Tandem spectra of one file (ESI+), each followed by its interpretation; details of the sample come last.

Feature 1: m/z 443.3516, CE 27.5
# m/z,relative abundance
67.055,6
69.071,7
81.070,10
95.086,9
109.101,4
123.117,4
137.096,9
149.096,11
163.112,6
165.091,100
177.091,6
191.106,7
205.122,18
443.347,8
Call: Composition C29H47O3+; not identified further. Class: Prenol lipids. Estimated probability 1.00.
Fragment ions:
  m/z 67.055 C5H7+
  m/z 69.071 C5H9+
  m/z 81.070 C6H9+
  m/z 95.086 C7H11+
  m/z 109.101 C8H13+
  m/z 123.117 C9H15+
  m/z 137.096 C9H13O+
  m/z 149.096 C10H13O+
  m/z 163.112 C11H15O+
  m/z 165.091 C10H13O2+
  m/z 177.091 C11H13O2+
  m/z 191.106 C12H15O2+
  m/z 205.122 C13H17O2+

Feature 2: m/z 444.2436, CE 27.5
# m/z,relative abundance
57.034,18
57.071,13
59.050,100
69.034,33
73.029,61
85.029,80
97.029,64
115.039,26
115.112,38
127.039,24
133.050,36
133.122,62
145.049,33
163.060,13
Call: C18H38NO11+; most likely C18H34O11 as [M+NH4]+. No structure assigned. Estimated probability 0.99.
Fragment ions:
  m/z 57.034 C3H5O+
  m/z 57.071 C4H9+
  m/z 59.050 C3H7O+
  m/z 69.034 C4H5O+
  m/z 73.029 C3H5O2+
  m/z 85.029 C4H5O2+
  m/z 97.029 C5H5O2+
  m/z 115.039 C5H7O3+
  m/z 115.112 C7H15O+
  m/z 127.039 C6H7O3+
  m/z 133.050 C5H9O4+
  m/z 133.122 C7H17O2+
  m/z 145.049 C6H9O4+
  m/z 163.060 C6H11O5+

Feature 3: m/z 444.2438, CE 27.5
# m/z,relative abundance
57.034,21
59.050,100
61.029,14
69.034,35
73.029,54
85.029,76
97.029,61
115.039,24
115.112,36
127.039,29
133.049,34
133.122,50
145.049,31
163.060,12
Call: C18H38NO11+; most likely C18H34O11 as [M+NH4]+. No structure assigned. Estimated probability 0.99.
Fragment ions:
  m/z 57.034 C3H5O+
  m/z 59.050 C3H7O+
  m/z 61.029 C2H5O2+
  m/z 69.034 C4H5O+
  m/z 73.029 C3H5O2+
  m/z 85.029 C4H5O2+
  m/z 97.029 C5H5O2+
  m/z 115.039 C5H7O3+
  m/z 115.112 C7H15O+
  m/z 127.039 C6H7O3+
  m/z 133.049 C5H9O4+
  m/z 133.122 C7H17O2+
  m/z 145.049 C6H9O4+
  m/z 163.060 C6H11O5+

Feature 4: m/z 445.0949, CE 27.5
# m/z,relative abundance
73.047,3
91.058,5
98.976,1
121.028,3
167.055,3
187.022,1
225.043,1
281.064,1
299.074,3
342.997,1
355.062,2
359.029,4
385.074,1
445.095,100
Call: No confident match or formula.

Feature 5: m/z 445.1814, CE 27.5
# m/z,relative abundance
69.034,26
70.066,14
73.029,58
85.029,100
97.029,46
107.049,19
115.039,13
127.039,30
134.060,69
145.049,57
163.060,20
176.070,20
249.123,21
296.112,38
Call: C19H29N2O10+; most likely C19H25NO10 as [M+NH4]+. No structure assigned. Estimated probability 0.95.
Structure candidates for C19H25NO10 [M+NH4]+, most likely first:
  Vicianin, N#CC(OC1OC(COC2OCC(O)C(O)C2O)C(O)C(O)C1O)c1ccccc1: 0.38
  N#CCc1ccc(OC2OC(COC3OCC(O)C(O)C3O)C(O)C(O)C2O)cc1 (in silico): 0.04
  other: 0.58
Fragment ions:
  m/z 69.034 C4H5O+
  m/z 70.066 C4H8N+
  m/z 73.029 C3H5O2+
  m/z 85.029 C4H5O2+
  m/z 97.029 C5H5O2+
  m/z 107.049 C7H7O+
  m/z 115.039 C5H7O3+
  m/z 127.039 C6H7O3+
  m/z 134.060 C8H8NO+
  m/z 145.049 C6H9O4+
  m/z 163.060 C6H11O5+
  m/z 176.070 C10H10NO2+
  m/z 249.123 C13H17N2O3+
  m/z 296.112 C14H18NO6+

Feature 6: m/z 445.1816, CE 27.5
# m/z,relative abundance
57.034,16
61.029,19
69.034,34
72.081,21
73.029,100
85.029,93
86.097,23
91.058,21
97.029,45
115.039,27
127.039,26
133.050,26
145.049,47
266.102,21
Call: C19H29N2O10+; most likely C19H25NO10 as [M+NH4]+. No structure assigned. Estimated probability 0.96.
Structure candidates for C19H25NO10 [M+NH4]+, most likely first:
  Vicianin, N#CC(OC1OC(COC2OCC(O)C(O)C2O)C(O)C(O)C1O)c1ccccc1: 0.38
  N#CCc1ccc(OC2OC(COC3OCC(O)C(O)C3O)C(O)C(O)C2O)cc1 (in silico): 0.04
  other: 0.58
Fragment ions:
  m/z 57.034 C3H5O+
  m/z 61.029 C2H5O2+
  m/z 69.034 C4H5O+
  m/z 72.081 C4H10N+
  m/z 73.029 C3H5O2+
  m/z 85.029 C4H5O2+
  m/z 86.097 C5H12N+
  m/z 97.029 C5H5O2+
  m/z 115.039 C5H7O3+
  m/z 127.039 C6H7O3+
  m/z 133.050 C5H9O4+
  m/z 145.049 C6H9O4+
  m/z 266.102 C13H16NO5+

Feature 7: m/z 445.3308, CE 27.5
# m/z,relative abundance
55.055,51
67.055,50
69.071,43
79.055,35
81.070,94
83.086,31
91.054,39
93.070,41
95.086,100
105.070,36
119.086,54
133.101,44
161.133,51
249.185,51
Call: Composition C28H45O4+; not identified further. Estimated probability 0.99.
Fragment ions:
  m/z 55.055 C4H7+
  m/z 67.055 C5H7+
  m/z 69.071 C5H9+
  m/z 79.055 C6H7+
  m/z 81.070 C6H9+
  m/z 83.086 C6H11+
  m/z 91.054 C7H7+
  m/z 93.070 C7H9+
  m/z 95.086 C7H11+
  m/z 105.070 C8H9+
  m/z 119.086 C9H11+
  m/z 133.101 C10H13+
  m/z 161.133 C12H17+
  m/z 249.185 C16H25O2+

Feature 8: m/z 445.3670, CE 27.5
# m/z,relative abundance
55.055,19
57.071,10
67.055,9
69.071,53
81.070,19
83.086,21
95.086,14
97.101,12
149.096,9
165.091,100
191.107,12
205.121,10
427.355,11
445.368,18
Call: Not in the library, but it fragments like alpha-TOCHOPHERYL ACETATE (CC(=O)Oc1c(C)c(C)c2c(c1C)CCC(C)(CCCC(C)CCCC(C)CCCC(C)C)O2) offset by -28.0313 = -C2H4. That gives C29H48O3 ([M+H]+). The formula is firmer than the structure.
Fragment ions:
  m/z 55.055 C4H7+
  m/z 57.071 C4H9+
  m/z 67.055 C5H7+
  m/z 69.071 C5H9+
  m/z 81.070 C6H9+
  m/z 83.086 C6H11+
  m/z 95.086 C7H11+
  m/z 97.101 C7H13+
  m/z 149.096 C10H13O+
  m/z 165.091 C10H13O2+
  m/z 445.368 precursor

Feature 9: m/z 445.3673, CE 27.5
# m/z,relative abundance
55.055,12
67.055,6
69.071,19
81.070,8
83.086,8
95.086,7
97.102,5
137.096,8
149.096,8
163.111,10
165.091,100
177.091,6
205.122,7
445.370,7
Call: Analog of alpha-TOCHOPHERYL ACETATE (CC(=O)Oc1c(C)c(C)c2c(c1C)CCC(C)(CCCC(C)CCCC(C)CCCC(C)C)O2); mass difference -28.0313, -C2H4. Ion C29H49O3+, neutral C29H48O3. The formula is firmer than the structure.
Fragment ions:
  m/z 55.055 C4H7+
  m/z 67.055 C5H7+
  m/z 69.071 C5H9+
  m/z 81.070 C6H9+
  m/z 83.086 C6H11+
  m/z 95.086 C7H11+
  m/z 97.102 C7H13+
  m/z 137.096 C9H13O+
  m/z 149.096 C10H13O+
  m/z 165.091 C10H13O2+
  m/z 445.370 precursor

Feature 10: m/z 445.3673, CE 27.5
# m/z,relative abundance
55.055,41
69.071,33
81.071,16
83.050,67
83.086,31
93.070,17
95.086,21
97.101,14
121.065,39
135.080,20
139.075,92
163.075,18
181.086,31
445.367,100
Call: Composition C29H49O3+; not identified further. Estimated probability 0.99.
Fragment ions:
  m/z 55.055 C4H7+
  m/z 69.071 C5H9+
  m/z 81.071 C6H9+
  m/z 83.050 C5H7O+
  m/z 83.086 C6H11+
  m/z 93.070 C7H9+
  m/z 95.086 C7H11+
  m/z 97.101 C7H13+
  m/z 121.065 C8H9O+
  m/z 135.080 C9H11O+
  m/z 139.075 C8H11O2+
  m/z 163.075 C10H11O2+
  m/z 181.086 C10H13O3+
  m/z 445.367 precursor

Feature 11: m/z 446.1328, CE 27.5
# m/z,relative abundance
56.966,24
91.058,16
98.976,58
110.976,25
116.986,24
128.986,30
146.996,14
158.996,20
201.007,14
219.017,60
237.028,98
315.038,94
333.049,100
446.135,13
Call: No annotation.

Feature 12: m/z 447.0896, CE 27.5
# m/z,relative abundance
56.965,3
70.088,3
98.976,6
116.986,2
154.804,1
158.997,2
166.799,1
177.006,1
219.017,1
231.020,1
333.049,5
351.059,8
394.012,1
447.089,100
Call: No annotation.

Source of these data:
Study organism: Clematis chinensis
Acquired on: Q Exactive
Data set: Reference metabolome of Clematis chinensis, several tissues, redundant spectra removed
